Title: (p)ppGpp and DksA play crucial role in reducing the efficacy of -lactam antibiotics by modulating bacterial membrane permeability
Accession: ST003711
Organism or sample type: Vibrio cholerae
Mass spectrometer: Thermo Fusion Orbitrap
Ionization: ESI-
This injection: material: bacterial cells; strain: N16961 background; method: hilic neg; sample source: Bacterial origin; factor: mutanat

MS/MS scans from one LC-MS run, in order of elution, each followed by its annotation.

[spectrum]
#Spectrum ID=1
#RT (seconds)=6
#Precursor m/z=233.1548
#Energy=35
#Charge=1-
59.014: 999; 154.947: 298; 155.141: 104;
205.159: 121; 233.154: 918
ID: The ion is C15H21O2-. Estimated probability 0.99.
Annotated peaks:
- 59.014 C2H3O2-
- 205.159 C14H21O- loss of CO
- 233.154 precursor

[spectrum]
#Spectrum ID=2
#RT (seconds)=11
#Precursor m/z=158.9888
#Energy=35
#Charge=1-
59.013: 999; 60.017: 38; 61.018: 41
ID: Not annotated.

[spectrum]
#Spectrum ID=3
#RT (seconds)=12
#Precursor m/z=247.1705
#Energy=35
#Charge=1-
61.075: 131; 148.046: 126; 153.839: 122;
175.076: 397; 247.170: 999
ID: The ion is C16H23O2-. Estimated probability 0.91.
Annotated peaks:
- 175.076 C11H11O2- loss of C5H12
- 247.170 precursor

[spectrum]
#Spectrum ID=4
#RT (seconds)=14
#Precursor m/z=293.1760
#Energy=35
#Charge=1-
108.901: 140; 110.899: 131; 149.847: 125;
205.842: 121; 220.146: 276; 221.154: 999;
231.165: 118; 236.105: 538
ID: The ion is C17H25O4-. Estimated probability 1.00.
Annotated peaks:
- 220.146 C14H20O2-•
- 221.154 C14H21O2- loss of C3H4O2
- 236.105 C13H16O4-•

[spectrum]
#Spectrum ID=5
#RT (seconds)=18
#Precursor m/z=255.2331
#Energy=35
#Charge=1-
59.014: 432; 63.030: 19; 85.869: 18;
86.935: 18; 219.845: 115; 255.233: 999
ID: The ion is C16H31O2-. Estimated probability 0.98.
Annotated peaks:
- 59.014 C2H3O2-
- 255.233 precursor
Ranked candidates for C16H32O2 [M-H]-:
- tetradecan-2-yl acetate, CCCCCCCCCCCCC(C)OC(C)=O: 5%
- Tetradecyl acetate, CCCCCCCCCCCCCCOC(C)=O: 4%
- tetradecan-6-yl acetate, CCCCCCCCC(CCCCC)OC(C)=O: 3%
- not listed: 88%

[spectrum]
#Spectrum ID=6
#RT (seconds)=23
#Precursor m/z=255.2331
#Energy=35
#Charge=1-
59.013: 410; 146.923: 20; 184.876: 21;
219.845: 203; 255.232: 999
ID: The ion is C16H31O2-. Estimated probability 0.98.
Annotated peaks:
- 59.013 C2H3O2-
- 255.232 precursor

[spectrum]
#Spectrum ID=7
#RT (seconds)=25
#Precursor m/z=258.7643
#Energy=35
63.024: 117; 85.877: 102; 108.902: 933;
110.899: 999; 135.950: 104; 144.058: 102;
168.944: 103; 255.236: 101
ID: Unknown.

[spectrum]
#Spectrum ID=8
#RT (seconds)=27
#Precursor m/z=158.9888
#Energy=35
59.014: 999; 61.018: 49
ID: Unknown.

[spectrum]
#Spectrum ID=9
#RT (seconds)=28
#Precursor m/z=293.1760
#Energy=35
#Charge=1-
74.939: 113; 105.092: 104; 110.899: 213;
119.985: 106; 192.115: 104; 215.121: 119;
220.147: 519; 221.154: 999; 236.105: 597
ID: The ion is C17H25O4-. Estimated probability 1.00.
Annotated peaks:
- 105.092 C5H13O2-
- 192.115 C12H16O2-•
- 220.147 C14H20O2-•
- 221.154 C14H21O2- loss of C3H4O2
- 236.105 C13H16O4-•

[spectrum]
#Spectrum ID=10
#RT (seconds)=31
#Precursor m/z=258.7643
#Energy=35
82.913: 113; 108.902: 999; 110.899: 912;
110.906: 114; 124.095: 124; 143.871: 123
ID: Unknown.

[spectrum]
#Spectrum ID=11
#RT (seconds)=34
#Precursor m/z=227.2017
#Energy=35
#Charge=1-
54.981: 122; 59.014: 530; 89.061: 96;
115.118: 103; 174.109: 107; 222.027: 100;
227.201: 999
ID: The ion is C14H27O2-. Estimated probability 0.99.
Annotated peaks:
- 59.014 C2H3O2-
- 227.201 precursor
Ranked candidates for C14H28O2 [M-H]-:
- Dodecyl acetate, CCCCCCCCCCCCOC(C)=O: 13%
- not listed: 87%

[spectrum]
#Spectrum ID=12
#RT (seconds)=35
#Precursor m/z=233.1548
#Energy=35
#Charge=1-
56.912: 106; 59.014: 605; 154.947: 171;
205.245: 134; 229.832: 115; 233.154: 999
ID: The ion is C15H21O2-. Estimated probability 0.95.
Annotated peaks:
- 59.014 C2H3O2-
- 233.154 precursor

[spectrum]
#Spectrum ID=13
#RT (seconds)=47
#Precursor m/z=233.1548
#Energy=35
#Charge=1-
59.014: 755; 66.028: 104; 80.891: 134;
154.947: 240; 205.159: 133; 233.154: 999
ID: The ion is C15H21O2-. Estimated probability 0.96.
Annotated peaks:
- 59.014 C2H3O2-
- 205.159 C14H21O- loss of CO
- 233.154 precursor

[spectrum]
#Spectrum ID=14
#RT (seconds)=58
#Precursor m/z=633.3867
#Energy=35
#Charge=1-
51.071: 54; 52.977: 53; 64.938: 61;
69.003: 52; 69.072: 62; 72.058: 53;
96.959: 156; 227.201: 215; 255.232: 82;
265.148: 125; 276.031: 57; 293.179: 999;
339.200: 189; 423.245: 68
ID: Unassigned.

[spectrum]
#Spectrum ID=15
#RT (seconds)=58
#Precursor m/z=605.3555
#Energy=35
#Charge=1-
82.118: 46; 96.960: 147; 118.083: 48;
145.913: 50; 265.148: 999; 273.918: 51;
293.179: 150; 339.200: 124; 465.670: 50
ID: Unassigned.

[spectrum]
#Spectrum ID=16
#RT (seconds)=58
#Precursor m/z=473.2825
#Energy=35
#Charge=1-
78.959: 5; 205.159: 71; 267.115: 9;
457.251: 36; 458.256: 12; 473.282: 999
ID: Likely formula C28H43O4P ([M-H]-, ion C28H42O4P-). Estimated probability 0.98.
Annotated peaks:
- 78.959 O3P-
- 205.159 C14H21O-
- 267.115 C14H20O3P-
- 457.251 C27H38O4P- loss of CH4
- 473.282 precursor
Ranked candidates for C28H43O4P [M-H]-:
- bis(2,4-ditert-butylphenyl) hydrogen phosphate, CC(C)(C)c1ccc(OP(=O)(O)Oc2ccc(C(C)(C)C)cc2C(C)(C)C)c(C(C)(C)C)c1: 44%
- bis(3,5-ditert-butyl-4-hydroxyphenyl)phosphinic acid, CC(C)(C)c1cc(P(=O)(O)c2cc(C(C)(C)C)c(O)c(C(C)(C)C)c2)cc(C(C)(C)C)c1O: 11%
- bis(3,5-ditert-butylphenyl) hydrogen phosphate, CC(C)(C)c1cc(OP(=O)(O)Oc2cc(C(C)(C)C)cc(C(C)(C)C)c2)cc(C(C)(C)C)c1: 4%
- not listed: 41%

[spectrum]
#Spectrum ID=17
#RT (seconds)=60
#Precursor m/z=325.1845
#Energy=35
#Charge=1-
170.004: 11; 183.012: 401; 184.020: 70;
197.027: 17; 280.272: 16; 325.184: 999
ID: The ion is C18H29O3S-. Class: Benzene and substituted derivatives. Estimated probability 1.00.
Annotated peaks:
- 183.012 C8H7O3S-
- 184.020 C8H8O3S-•
- 197.027 C9H9O3S-
- 325.184 precursor

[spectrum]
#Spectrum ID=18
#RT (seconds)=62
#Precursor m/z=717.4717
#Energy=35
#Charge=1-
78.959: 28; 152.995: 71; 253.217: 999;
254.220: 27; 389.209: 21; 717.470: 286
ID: [M-H]- of PG 16:1_16:1, C38H71O10P (rule-based lipid annotation). Chain lengths come from the fragments; sn-positions and double-bond positions are open.
Annotated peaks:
- 152.995 C3H6O5P-
- 253.217 C16H29O2-
- 717.470 precursor

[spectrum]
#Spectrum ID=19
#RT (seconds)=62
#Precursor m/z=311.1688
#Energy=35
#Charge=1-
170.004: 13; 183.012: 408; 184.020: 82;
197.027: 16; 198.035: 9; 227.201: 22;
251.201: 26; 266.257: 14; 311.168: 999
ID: Likely formula C17H28O3S ([M-H]-, ion C17H27O3S-). Class: Benzene and substituted derivatives. Estimated probability 0.99.
Annotated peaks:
- 183.012 C8H7O3S-
- 184.020 C8H8O3S-•
- 251.201 C16H27O2- loss of COS
- 311.168 precursor
Ranked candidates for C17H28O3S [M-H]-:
- 4-undecan-3-ylbenzenesulfonic acid, CCCCCCCCC(CC)c1ccc(S(=O)(=O)O)cc1: 13%
- 4-undecan-6-ylbenzenesulfonic acid, CCCCCC(CCCCC)c1ccc(S(=O)(=O)O)cc1: 11%
- C11-LAS, CCCCCCC(CCCC)c1ccc(S(=O)(=O)O)cc1: 7%
- 4-undecan-2-ylbenzenesulfonic acid, CCCCCCCCCC(C)c1ccc(S(=O)(=O)O)cc1: 7%
- not listed: 62%

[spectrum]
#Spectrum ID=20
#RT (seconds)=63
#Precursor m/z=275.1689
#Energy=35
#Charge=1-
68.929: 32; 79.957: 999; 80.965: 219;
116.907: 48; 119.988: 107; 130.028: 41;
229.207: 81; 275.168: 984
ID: Likely formula C14H28O3S ([M-H]-, ion C14H27O3S-). Estimated probability 0.99.
Annotated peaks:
- 80.965 HO3S-
- 275.168 precursor
Ranked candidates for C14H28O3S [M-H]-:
- tetradec-1-ene-1-sulfonic acid, CCCCCCCCCCCCC=CS(=O)(=O)O: 44%
- not listed: 56%
